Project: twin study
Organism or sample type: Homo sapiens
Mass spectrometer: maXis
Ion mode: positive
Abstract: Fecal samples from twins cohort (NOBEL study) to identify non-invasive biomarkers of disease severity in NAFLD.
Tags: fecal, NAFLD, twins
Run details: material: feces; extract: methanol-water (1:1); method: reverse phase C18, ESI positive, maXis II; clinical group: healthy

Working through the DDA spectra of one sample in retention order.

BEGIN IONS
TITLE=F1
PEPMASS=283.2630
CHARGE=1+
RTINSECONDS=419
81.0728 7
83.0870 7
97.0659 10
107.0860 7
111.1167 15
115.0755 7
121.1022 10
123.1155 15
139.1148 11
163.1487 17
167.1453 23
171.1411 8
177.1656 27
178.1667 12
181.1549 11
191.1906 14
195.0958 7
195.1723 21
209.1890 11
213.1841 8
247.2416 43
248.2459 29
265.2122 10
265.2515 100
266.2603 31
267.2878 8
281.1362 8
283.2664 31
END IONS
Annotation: The ion is C18H35O2+.
Peak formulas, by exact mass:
- m/z 107.0860 C8H11+
- m/z 111.1167 C8H15+
- m/z 115.0755 C6H11O2+
- m/z 123.1155 C9H15+
- m/z 195.1723 C13H23O+
- m/z 209.1890 C14H25O+
- m/z 213.1841 C13H25O2+
- m/z 247.2416 C18H31+
- m/z 265.2515 C18H33O+

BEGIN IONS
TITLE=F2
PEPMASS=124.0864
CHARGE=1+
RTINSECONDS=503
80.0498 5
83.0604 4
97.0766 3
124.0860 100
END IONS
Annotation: The ion is C6H10N3+.
Peak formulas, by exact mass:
- m/z 80.0498 C5H6N+
- m/z 83.0604 C4H7N2+
- m/z 97.0766 C5H9N2+
- m/z 124.0860 C6H10N3+ precursor

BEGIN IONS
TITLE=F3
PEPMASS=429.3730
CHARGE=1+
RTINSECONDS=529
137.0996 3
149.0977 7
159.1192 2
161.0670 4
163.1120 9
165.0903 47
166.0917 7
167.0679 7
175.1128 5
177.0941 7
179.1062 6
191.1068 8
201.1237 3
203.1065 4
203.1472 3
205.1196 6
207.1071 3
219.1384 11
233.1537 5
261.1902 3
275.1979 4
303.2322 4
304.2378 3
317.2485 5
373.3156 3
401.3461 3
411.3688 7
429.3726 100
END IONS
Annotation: The ion is C29H49O2+.
Peak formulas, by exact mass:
- m/z 163.1120 C11H15O+
- m/z 165.0903 C10H13O2+
- m/z 179.1062 C11H15O2+
- m/z 191.1068 C12H15O2+
- m/z 203.1065 C13H15O2+
- m/z 219.1384 C14H19O2+
- m/z 233.1537 C15H21O2+
- m/z 275.1979 C18H27O2+
- m/z 303.2322 C20H31O2+
- m/z 429.3726 C29H49O2+ precursor

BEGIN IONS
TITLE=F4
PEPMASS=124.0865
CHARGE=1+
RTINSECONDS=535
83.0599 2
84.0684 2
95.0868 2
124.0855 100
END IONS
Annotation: The ion is C6H10N3+.
Peak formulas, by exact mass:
- m/z 83.0599 C4H7N2+
- m/z 124.0855 C6H10N3+ precursor

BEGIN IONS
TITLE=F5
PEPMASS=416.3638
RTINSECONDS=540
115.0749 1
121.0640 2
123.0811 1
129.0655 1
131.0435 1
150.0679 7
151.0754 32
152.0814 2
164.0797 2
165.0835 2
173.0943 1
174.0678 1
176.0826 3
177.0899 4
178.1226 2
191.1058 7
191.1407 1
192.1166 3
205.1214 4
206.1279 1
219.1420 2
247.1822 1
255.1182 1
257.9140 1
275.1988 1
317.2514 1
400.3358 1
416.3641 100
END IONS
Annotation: Unknown.

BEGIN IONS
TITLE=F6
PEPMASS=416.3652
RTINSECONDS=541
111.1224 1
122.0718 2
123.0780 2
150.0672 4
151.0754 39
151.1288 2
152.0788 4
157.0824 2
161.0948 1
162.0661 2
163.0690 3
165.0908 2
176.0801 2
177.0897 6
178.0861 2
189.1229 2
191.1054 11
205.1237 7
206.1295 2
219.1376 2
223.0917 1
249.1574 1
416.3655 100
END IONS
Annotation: Unknown.

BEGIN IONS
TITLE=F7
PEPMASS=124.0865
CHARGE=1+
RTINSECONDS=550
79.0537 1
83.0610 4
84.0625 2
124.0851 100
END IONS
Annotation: The ion is C6H10N3+.
Peak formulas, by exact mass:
- m/z 83.0610 C4H7N2+
- m/z 124.0851 C6H10N3+ precursor

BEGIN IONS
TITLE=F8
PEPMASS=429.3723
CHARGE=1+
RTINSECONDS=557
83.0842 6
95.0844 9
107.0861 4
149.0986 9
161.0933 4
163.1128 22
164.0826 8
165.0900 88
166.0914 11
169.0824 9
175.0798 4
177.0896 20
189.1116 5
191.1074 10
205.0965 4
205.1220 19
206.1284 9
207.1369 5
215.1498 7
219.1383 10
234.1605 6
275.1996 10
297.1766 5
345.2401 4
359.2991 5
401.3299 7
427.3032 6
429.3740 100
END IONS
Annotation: The ion is C29H49O2+.
Peak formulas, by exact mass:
- m/z 83.0842 C6H11+
- m/z 95.0844 C7H11+
- m/z 107.0861 C8H11+
- m/z 165.0900 C10H13O2+
- m/z 177.0896 C11H13O2+
- m/z 205.1220 C13H17O2+
- m/z 207.1369 C13H19O2+
- m/z 219.1383 C14H19O2+
- m/z 275.1996 C18H27O2+
- m/z 429.3740 C29H49O2+ precursor

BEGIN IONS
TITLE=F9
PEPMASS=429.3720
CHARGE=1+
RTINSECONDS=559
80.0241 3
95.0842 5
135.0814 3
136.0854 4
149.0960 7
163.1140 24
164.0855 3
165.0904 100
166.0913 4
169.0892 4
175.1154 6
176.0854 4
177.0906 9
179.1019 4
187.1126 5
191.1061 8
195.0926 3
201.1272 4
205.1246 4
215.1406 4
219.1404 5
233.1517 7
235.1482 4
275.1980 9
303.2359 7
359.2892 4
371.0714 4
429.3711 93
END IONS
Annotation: The ion is C29H49O2+.
Peak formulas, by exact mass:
- m/z 95.0842 C7H11+
- m/z 149.0960 C10H13O+
- m/z 165.0904 C10H13O2+
- m/z 177.0906 C11H13O2+
- m/z 191.1061 C12H15O2+
- m/z 233.1517 C15H21O2+
- m/z 275.1980 C18H27O2+
- m/z 429.3711 C29H49O2+ precursor

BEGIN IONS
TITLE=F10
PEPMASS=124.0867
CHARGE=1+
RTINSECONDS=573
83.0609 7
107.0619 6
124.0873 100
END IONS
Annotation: The ion is C6H10N3+.
Peak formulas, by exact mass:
- m/z 83.0609 C4H7N2+
- m/z 124.0873 C6H10N3+ precursor
